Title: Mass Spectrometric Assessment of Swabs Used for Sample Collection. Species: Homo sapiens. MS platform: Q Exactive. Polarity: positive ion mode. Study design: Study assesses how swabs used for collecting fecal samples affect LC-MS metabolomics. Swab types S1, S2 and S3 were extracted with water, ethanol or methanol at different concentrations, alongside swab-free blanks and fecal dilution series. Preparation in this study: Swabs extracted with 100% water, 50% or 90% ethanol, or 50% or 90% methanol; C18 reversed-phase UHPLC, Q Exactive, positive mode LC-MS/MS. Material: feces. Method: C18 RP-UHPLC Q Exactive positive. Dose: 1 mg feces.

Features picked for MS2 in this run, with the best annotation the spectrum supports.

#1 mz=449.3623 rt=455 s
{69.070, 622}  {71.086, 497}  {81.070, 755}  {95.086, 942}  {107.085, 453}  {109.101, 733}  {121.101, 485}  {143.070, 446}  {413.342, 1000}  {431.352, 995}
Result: The ion is C28H49O4+.

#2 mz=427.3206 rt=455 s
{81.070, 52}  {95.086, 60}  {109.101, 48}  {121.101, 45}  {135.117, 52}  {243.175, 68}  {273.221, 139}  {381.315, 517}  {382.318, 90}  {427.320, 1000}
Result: Likely formula C28H42O3 ([M+H]+, ion C28H43O3+).
Structure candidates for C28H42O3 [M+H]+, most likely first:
0.31 CC1(C)CCCC2(C)C1CCC1(C)C3CCC4(C)CCC(C(=O)O)CC4C3=CC(=O)C12
0.69 none of these

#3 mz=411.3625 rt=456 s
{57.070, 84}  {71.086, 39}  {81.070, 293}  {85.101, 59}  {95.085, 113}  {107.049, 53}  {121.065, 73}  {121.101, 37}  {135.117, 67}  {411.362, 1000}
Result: The ion is C29H47O+.

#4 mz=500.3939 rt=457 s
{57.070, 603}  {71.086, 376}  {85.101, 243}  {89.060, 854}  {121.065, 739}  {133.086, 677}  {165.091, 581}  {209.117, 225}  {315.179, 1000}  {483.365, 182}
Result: The ion is C28H54NO6+.

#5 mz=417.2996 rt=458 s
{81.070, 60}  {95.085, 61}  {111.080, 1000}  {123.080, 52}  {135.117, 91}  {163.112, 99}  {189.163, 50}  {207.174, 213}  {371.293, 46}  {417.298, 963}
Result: Ion formula probably C26H41O4+.

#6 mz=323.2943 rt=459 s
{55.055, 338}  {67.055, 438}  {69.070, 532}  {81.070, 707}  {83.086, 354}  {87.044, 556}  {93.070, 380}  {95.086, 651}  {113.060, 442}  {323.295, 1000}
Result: The ion is C21H39O2+.

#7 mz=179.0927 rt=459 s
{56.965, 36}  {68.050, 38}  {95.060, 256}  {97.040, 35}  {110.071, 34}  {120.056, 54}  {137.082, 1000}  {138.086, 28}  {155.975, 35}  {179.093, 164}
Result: The ion is C8H11N4O+.

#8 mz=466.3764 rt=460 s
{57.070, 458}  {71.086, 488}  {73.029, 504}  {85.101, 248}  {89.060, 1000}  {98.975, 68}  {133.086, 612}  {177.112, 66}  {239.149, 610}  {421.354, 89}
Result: Likely formula C24H48O7 ([M+NH4]+, ion C24H52NO7+). Likely class: Carboxylic acids and derivatives.
Structure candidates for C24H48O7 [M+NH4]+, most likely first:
0.07 CCCCCCCCCCCCCC(=O)OCCOCCOCCOCCOCCO
0.07 CCCCCCCCCCCCCOCCOCCOCCOCCOCCOC=O (in silico)
0.04 CCCCCCCCCCCCOCCOCCOCCOCCOCCOC(C)=O
0.82 none of these
